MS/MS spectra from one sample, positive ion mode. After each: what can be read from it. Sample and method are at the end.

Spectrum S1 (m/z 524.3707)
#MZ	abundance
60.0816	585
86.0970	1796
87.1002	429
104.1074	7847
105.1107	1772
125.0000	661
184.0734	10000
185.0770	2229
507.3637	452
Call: LPC 18:0, C26H54NO7P, [M+H]+; lysophosphatidylcholine by its class-specific fragments. Retention 754 s.
Peaks: 60.0816 C3H10N+ | 86.0970 C5H12N+ | 104.1074 C5H14NO+ | 125.0000 C2H6O4P+

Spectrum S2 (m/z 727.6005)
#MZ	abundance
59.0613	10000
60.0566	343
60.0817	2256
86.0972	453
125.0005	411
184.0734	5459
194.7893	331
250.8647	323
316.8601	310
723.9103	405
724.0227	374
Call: No annotation. Retention 770 s.

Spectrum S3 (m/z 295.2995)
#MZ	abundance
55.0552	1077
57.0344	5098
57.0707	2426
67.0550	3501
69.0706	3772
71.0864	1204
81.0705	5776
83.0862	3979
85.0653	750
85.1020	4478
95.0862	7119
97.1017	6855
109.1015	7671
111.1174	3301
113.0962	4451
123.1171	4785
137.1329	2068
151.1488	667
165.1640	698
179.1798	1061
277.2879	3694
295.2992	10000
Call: Composition C20H39O+; not identified further. Retention 745 s.
Peaks: 55.0552 C4H7+ | 57.0344 C3H5O+ | 57.0707 C4H9+ | 67.0550 C5H7+ | 69.0706 C5H9+ | 71.0864 C5H11+ | 81.0705 C6H9+ | 83.0862 C6H11+ | 85.0653 C5H9O+ | 85.1020 C6H13+ | 95.0862 C7H11+ | 97.1017 C7H13+ | 109.1015 C8H13+ | 111.1174 C8H15+ | 113.0962 C7H13O+ | 123.1171 C9H15+ | 137.1329 C10H17+ | 151.1488 C11H19+ | 165.1640 C12H21+ | 179.1798 C13H23+ | 295.2992 C20H39O+ (precursor)

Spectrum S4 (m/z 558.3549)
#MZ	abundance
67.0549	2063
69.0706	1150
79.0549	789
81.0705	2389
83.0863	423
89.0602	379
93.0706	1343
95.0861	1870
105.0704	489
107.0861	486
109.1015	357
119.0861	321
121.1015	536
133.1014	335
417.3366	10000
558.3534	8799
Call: Fragments are those of a lysophosphatidylethanolamine. Mass fits LPE 24:4, C29H52NO7P, as [M+H]+. Retention 747 s.
Peaks: 67.0549 C5H7+ | 69.0706 C5H9+ | 79.0549 C6H7+ | 81.0705 C6H9+ | 83.0863 C6H11+ | 93.0706 C7H9+ | 95.0861 C7H11+ | 105.0704 C8H9+ | 107.0861 C8H11+ | 121.1015 C9H13+ | 417.3366 C27H45O3+ | 558.3534 C29H53NO7P+ (precursor)

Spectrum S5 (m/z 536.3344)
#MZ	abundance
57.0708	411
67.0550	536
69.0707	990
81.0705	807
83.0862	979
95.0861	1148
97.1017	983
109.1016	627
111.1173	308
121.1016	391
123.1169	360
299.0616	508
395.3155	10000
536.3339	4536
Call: Composition C26H51NO8P+; not identified further. Class: Glycerophospholipids. Retention 768 s.
Peaks: 57.0708 C4H9+ | 67.0550 C5H7+ | 69.0707 C5H9+ | 81.0705 C6H9+ | 83.0862 C6H11+ | 95.0861 C7H11+ | 97.1017 C7H13+ | 109.1016 C8H13+ | 395.3155 C24H43O4+ | 536.3339 C26H51NO8P+ (precursor)

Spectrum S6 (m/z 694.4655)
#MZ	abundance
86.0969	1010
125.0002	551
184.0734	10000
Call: Lipid PC 27:1;O2 (C35H69NO10P, [M]+); chains and positions are not fixed. Retention 748 s.
Peaks: 86.0969 C5H12N+ | 125.0002 C2H6O4P+

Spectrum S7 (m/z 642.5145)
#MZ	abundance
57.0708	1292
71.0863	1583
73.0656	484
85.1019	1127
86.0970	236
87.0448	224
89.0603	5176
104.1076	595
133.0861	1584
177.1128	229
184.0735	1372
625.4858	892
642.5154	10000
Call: Ion C33H72NO10+, likely [M+NH4]+ of C33H68O10; structure open. Class: Organooxygen compounds. Retention 756 s.
Ranked candidates for C33H68O10 [M+NH4]+: CCCCCCCCCCCCCCCOCCOCCOCCOCCOCCOCCOCCOCCOCCO: 30% | something else: 70%
Peaks: 57.0708 C4H9+ | 71.0863 C5H11+ | 73.0656 C4H9O+ | 85.1019 C6H13+ | 87.0448 C4H7O2+ | 89.0603 C4H9O2+ | 133.0861 C6H13O3+ | 177.1128 C8H17O4+ | 642.5154 C33H72NO10+ (precursor)

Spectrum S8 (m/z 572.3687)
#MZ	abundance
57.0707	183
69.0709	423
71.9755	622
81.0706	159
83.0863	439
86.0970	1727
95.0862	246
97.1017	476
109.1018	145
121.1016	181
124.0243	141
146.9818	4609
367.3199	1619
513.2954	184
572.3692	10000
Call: Ion C28H56NNaO7P+, likely [M+Na]+ of C28H56NO7P; structure open. Class: Glycerophospholipids. Retention 745 s.
Peaks: 69.0709 C5H9+ | 83.0863 C6H11+ | 86.0970 C5H12N+ | 95.0862 C7H11+ | 97.1017 C7H13+ | 146.9818 C2H5NaO4P+ | 367.3199 C21H44NaO3+ | 572.3692 C28H56NNaO7P+ (precursor)

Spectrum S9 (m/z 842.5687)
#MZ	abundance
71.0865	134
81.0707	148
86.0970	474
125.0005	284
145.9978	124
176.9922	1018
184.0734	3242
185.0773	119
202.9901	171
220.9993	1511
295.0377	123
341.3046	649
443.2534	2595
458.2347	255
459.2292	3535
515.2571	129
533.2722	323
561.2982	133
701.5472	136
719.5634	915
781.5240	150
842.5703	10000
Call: The ion is best explained as C49H81NO8P+. Retention 765 s.
Peaks: 81.0707 C6H9+ | 86.0970 C5H12N+ | 125.0005 C2H6O4P+ | 458.2347 C29H32NO4+ | 719.5634 C47H75O5+ | 842.5703 C49H81NO8P+ (precursor)

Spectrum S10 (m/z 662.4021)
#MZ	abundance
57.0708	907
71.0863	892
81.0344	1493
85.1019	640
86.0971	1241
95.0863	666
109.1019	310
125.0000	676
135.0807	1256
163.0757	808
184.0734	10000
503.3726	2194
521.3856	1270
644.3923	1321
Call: Composition C33H61NO10P+; not identified further. Class: Glycerophospholipids. Retention 768 s.
Peaks: 57.0708 C4H9+ | 71.0863 C5H11+ | 81.0344 C5H5O+ | 85.1019 C6H13+ | 86.0971 C5H12N+ | 95.0863 C7H11+ | 125.0000 C2H6O4P+ | 135.0807 C9H11O+ | 163.0757 C10H11O2+ | 521.3856 C31H53O6+ | 644.3923 C33H59NO9P+ loss of H2O

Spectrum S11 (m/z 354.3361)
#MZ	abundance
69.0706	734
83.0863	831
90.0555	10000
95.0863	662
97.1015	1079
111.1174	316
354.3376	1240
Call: Ion C22H44NO2+, likely [M+H]+ of C22H43NO2; structure open. Class: Carboxylic acids and derivatives. Retention 766 s.
Peaks: 69.0706 C5H9+ | 83.0863 C6H11+ | 90.0555 C3H8NO2+ | 95.0863 C7H11+ | 97.1015 C7H13+ | 354.3376 C22H44NO2+ (precursor)

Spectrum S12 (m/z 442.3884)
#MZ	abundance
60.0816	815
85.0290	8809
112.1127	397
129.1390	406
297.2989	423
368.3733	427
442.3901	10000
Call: CAR 19:0, C26H51NO4, [M+H]+; acylcarnitine by its class-specific fragments. Retention 766 s.
Peaks: 60.0816 C3H10N+ | 85.0290 C4H5O2+ | 112.1127 C7H14N+ | 442.3901 C26H52NO4+ (precursor)

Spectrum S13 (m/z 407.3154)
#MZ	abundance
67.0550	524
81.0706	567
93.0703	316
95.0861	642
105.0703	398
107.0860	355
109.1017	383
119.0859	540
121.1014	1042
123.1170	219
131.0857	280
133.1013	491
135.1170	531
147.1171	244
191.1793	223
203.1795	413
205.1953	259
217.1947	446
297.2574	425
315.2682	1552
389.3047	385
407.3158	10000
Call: Composition C25H43O4+; not identified further. Retention 769 s.
Peaks: 67.0550 C5H7+ | 81.0706 C6H9+ | 93.0703 C7H9+ | 95.0861 C7H11+ | 105.0703 C8H9+ | 107.0860 C8H11+ | 109.1017 C8H13+ | 119.0859 C9H11+ | 121.1014 C9H13+ | 123.1170 C9H15+ | 131.0857 C10H11+ | 133.1013 C10H13+ | 135.1170 C10H15+ | 147.1171 C11H15+ | 191.1793 C14H23+ | 203.1795 C15H23+ | 205.1953 C15H25+ | 315.2682 C22H35O+ loss of C3H8O3 | 407.3158 C25H43O4+ (precursor)

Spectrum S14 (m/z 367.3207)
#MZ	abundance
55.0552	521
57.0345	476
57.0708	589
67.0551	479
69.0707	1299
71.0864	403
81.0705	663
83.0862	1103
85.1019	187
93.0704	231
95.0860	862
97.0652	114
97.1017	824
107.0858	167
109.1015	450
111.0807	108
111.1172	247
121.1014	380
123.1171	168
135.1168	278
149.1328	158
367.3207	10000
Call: Composition C23H43O3+; not identified further. Class: Glycerolipids. Retention 760 s.
Peaks: 55.0552 C4H7+ | 57.0345 C3H5O+ | 57.0708 C4H9+ | 67.0551 C5H7+ | 69.0707 C5H9+ | 71.0864 C5H11+ | 81.0705 C6H9+ | 83.0862 C6H11+ | 85.1019 C6H13+ | 93.0704 C7H9+ | 95.0860 C7H11+ | 97.0652 C6H9O+ | 97.1017 C7H13+ | 107.0858 C8H11+ | 109.1015 C8H13+ | 111.0807 C7H11O+ | 111.1172 C8H15+ | 121.1014 C9H13+ | 123.1171 C9H15+ | 135.1168 C10H15+ | 149.1328 C11H17+ | 367.3207 C23H43O3+ (precursor)

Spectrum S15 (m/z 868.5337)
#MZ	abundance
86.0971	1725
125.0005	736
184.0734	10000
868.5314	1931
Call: Not annotated. Retention 747 s.

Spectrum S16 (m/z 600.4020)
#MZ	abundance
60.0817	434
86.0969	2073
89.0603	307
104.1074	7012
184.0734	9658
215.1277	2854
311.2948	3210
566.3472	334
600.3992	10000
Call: Lipid: LPC 24:4 (C32H58NO7P, [M+H]+). The chain is known only by its carbons and double bonds. Retention 746 s.
Peaks: 60.0817 C3H10N+ | 86.0969 C5H12N+ | 104.1074 C5H14NO+ | 215.1277 C11H19O4+ | 311.2948 C20H39O2+ | 600.3992 C32H59NO7P+ (precursor)

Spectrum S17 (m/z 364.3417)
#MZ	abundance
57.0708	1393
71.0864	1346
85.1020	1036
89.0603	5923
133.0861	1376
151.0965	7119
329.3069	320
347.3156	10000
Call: Ion C20H46NO4+, likely [M+NH4]+ of C20H42O4; structure open. Class: Organooxygen compounds. Retention 768 s.
Ranked candidates for C20H42O4 [M+NH4]+: 2-[2-(2-tetradecoxyethoxy)ethoxy]ethanol, CCCCCCCCCCCCCCOCCOCCOCCO: 50% | something else: 50%
Peaks: 57.0708 C4H9+ | 71.0864 C5H11+ | 85.1020 C6H13+ | 151.0965 C6H15O4+ | 347.3156 C20H43O4+ loss of NH3

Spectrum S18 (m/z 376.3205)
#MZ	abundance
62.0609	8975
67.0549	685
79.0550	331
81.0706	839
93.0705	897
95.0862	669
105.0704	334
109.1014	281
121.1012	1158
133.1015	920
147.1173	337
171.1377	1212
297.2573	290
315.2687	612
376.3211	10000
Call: Level 3: NAE 22:4 | C24H41NO2 | [M+H]+. Double-bond position and branching are not determined. Retention 749 s.
Peaks: 62.0609 C2H8NO+ | 67.0549 C5H7+ | 81.0706 C6H9+ | 93.0705 C7H9+ | 95.0862 C7H11+ | 121.1012 C9H13+ | 133.1015 C10H13+ | 171.1377 C10H19O2+ | 315.2687 C22H35O+ loss of C2H7NO | 376.3211 C24H42NO2+ (precursor)

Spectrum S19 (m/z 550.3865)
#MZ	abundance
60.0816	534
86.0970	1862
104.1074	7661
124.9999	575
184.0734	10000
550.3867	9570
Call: Level 3: LPC 20:1 | C28H56NO7P | [M+H]+. Retention 761 s.
Peaks: 60.0816 C3H10N+ | 86.0970 C5H12N+ | 104.1074 C5H14NO+ | 124.9999 C2H6O4P+ | 550.3867 C28H57NO7P+ (precursor)

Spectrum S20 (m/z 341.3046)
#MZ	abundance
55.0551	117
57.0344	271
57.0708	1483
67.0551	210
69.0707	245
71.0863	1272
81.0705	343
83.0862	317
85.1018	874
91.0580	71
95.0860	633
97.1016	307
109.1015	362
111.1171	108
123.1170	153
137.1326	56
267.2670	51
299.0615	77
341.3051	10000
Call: Lipid MG 18:0 (C21H42O4, [M+H-H2O]+); chains and positions are not fixed. Retention 763 s.
Peaks: 55.0551 C4H7+ | 57.0344 C3H5O+ | 57.0708 C4H9+ | 67.0551 C5H7+ | 69.0707 C5H9+ | 71.0863 C5H11+ | 81.0705 C6H9+ | 83.0862 C6H11+ | 85.1018 C6H13+ | 95.0860 C7H11+ | 97.1016 C7H13+ | 109.1015 C8H13+ | 111.1171 C8H15+ | 123.1170 C9H15+ | 341.3051 C21H41O3+ (precursor)

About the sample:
Source: Mus musculus
Mass spectrometer: Q Exactive
Method: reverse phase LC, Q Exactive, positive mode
Material: whole brain
Extract: chloroform lipid extract, 3x diluted
Genotype: wild type
Title: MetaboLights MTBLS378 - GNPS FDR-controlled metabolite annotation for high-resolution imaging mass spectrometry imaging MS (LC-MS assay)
